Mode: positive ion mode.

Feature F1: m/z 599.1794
S, 20-100% at m/z 90.977, 327.227, 328.231.
M, 5-20% at m/z 158.964, 226.952 [C5H4KN2O4S+], 395.215, 463.202.
W, 0-5% at m/z 57.070, 58.941, 59.050, 67.055, 89.060, 91.888, 109.101, 121.101, 124.859, 155.107, 368.209.
Identity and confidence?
Best formula C32H33FN2O4S as [M+K]+; not identified further. tR 7.0 min.

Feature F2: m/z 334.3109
S, 20-100% at m/z 334.311 [C22H40NO+ precursor].
M, 5-20% at m/z 57.070 [C4H9+], 67.055 [C5H7+], 69.070 [C5H9+], 81.070 [C6H9+], 90.977, 95.086 [C7H11+], 109.101 [C8H13+], 151.112 [C10H15O+].
W, 0-5% at m/z 55.055 [C4H7+], 72.081 [C4H10N+], 74.097 [C4H12N+], 79.055 [C6H7+], 81.034 [C5H5O+], 83.086 [C6H11+], 93.070 [C7H9+], 95.049 [C6H7O+], 97.101 [C7H13+], 98.060 [C5H8NO+], 107.086 [C8H11+], 110.060 [C6H8NO+], 121.102 [C9H13+], 123.081 [C8H11O+], 123.117 [C9H15+], 128.107 [C7H14NO+], 135.118 [C10H15+], 137.133 [C10H17+], 142.123 [C8H16NO+], 149.133 [C11H17+], 154.123 [C9H16NO+], 158.964, 166.123 [C10H16NO+], 179.143 [C12H19O+], 226.952, 261.221 [C18H29O+ (loss of C4H11N)], 303.232.
What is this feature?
The ion is C22H40NO+. Likely class: Fatty Acyls. tR 7.0 min.

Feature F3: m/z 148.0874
S, 20-100% at m/z 67.030 [C3H3N2+ (loss of C5H7N)].
M, 5-20% at m/z 107.061 [C6H7N2+ (loss of C2H3N)], 108.068, 148.087 [C8H10N3+ precursor].
W, 0-5% at m/z 66.034 [C4H4N+ (loss of C4H6N2)], 108.056, 109.076, 122.072 [C6H8N3+ (loss of C2H2)], 123.965, 124.968.
Best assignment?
The ion is C8H10N3+. tR 7.0 min.

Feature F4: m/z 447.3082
S, 20-100% at m/z 379.282 [C21H40NaO4+ (loss of C4H4O)], 447.309 [C25H44NaO5+ precursor].
M, 5-20% at m/z 380.286, 387.287 [C23H40NaO3+ (loss of C2H4O2)].
W, 0-5% at m/z 57.070, 69.070, 81.070, 89.060, 90.977, 91.889, 95.086 [C7H11+], 97.101, 109.102, 121.102, 125.021 [C4H6NaO3+], 135.117, 149.097, 165.091 [C10H13O2+], 166.095, 381.289, 388.292.
Which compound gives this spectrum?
Likely formula C25H44O5 ([M+Na]+, ion C25H44NaO5+). This ion alone may not settle the call. tR 7.0 min.

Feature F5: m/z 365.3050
S, 20-100% at m/z 67.055 [C5H7+], 69.070 [C5H9+], 81.070 [C6H9+], 83.086 [C6H11+], 85.076, 90.977, 93.070 [C7H9+], 95.086 [C7H11+], 97.101 [C7H13+], 107.086 [C8H11+], 109.102 [C8H13+], 121.101 [C9H13+], 133.102 [C10H13+], 135.117 [C10H15+], 147.117 [C11H15+], 149.133 [C11H17+], 287.274 [C21H35+ (loss of C2H6O3)], 296.332, 323.270.
M, 5-20% at m/z 55.055 [C4H7+], 57.070 [C4H9+], 91.889, 123.080 [C8H11O+], 123.117 [C9H15+], 129.034, 137.096 [C9H13O+], 158.964, 161.132 [C12H17+], 175.149 [C13H19+], 224.066, 226.953, 305.284 [C21H37O+ (loss of C2H4O2)], 324.273, 349.285, 350.653, 365.304 [C23H41O3+ precursor].
Identity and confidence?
The ion is C23H41O3+. tR 7.0 min.

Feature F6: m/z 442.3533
S, 20-100% at m/z 67.055 [C5H7+], 69.070 [C5H9+], 79.054 [C6H7+], 81.070 [C6H9+], 83.086 [C6H11+], 93.070 [C7H9+], 95.086 [C7H11+], 107.086 [C8H11+], 109.101 [C8H13+], 121.102 [C9H13+], 123.117 [C9H15+], 133.102 [C10H13+], 135.117 [C10H15+], 147.117 [C11H15+], 149.133 [C11H17+], 161.133 [C12H17+], 287.274.
M, 5-20% at m/z 55.055 [C4H7+], 57.070 [C4H9+], 82.073, 83.049 [C5H7O+], 91.054 [C7H7+], 96.089, 97.101 [C7H13+], 105.070 [C8H9+], 119.086 [C9H11+], 137.133 [C10H17+], 163.148 [C12H19+], 165.091 [C10H13O2+], 175.148 [C13H19+], 177.164 [C13H21+], 189.164 [C14H21+], 191.180 [C14H23+], 205.195 [C15H25+], 288.277, 305.284 [C21H37O+].
Which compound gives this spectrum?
The ion is C25H48NO5+. tR 7.0 min.

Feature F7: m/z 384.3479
S, 20-100% at m/z 57.070 [C4H9+], 69.070 [C5H9+], 83.086 [C6H11+], 95.086 [C7H11+], 97.101 [C7H13+], 109.101 [C8H13+], 121.101 [C9H13+], 135.117 [C10H15+], 303.305 [C22H39+ (loss of CH7NO3)], 321.316 [C22H41O+ (loss of CH5NO2)], 338.342 [C22H44NO+ (loss of CH2O2)], 339.346, 345.238.
M, 5-20% at m/z 55.055 [C4H7+], 67.055 [C5H7+], 69.072, 71.086 [C5H11+], 81.070 [C6H9+], 85.101 [C6H13+], 86.097 [C5H12N+], 97.065 [C6H9O+], 98.105, 100.076 [C5H10NO+], 107.086 [C8H11+], 111.081 [C7H11O+], 111.117 [C8H15+], 114.092 [C6H12NO+], 122.097 [C8H12N+], 123.117 [C9H15+], 132.102 [C6H14NO2+], 137.133 [C10H17+], 139.112 [C9H15O+], 149.133 [C11H17+], 163.149 [C12H19+], 304.308, 322.319.
Identity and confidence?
Likely formula C23H45NO3 ([M+H]+, ion C23H46NO3+). tR 7.0 min.

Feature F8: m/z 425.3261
S, 20-100% at m/z 67.055 [C5H7+], 69.070 [C5H9+], 79.055 [C6H7+], 81.070 [C6H9+], 83.086 [C6H11+], 93.070 [C7H9+], 95.086 [C7H11+], 105.070 [C8H9+], 107.086 [C8H11+], 109.101 [C8H13+], 121.102 [C9H13+], 123.117 [C9H15+], 133.102 [C10H13+], 135.117 [C10H15+], 147.117 [C11H15+], 149.133 [C11H17+], 161.133 [C12H17+], 165.091 [C10H13O2+].
M, 5-20% at m/z 55.055 [C4H7+], 57.070 [C4H9+], 71.086 [C5H11+], 83.049 [C5H7O+], 91.054 [C7H7+], 97.101 [C7H13+], 110.105, 111.117 [C8H15+], 119.086 [C9H11+], 137.133 [C10H17+], 163.148 [C12H19+], 175.149 [C13H19+], 177.164 [C13H21+], 189.164 [C14H21+], 191.180 [C14H23+], 203.180 [C15H23+], 205.196 [C15H25+], 287.273 [C21H35+].
Identity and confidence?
Ion formula probably C25H45O5+. This ion alone may not settle the call. tR 7.0 min.

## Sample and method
Source: Homo sapiens
Mass spectrometer: Q Exactive
This injection: material form: lyophilized; treatment: omnivore diet; extract: methanol-water (1:1); material: feces; method: Q Exactive, C18 reverse phase, positive mode
Project: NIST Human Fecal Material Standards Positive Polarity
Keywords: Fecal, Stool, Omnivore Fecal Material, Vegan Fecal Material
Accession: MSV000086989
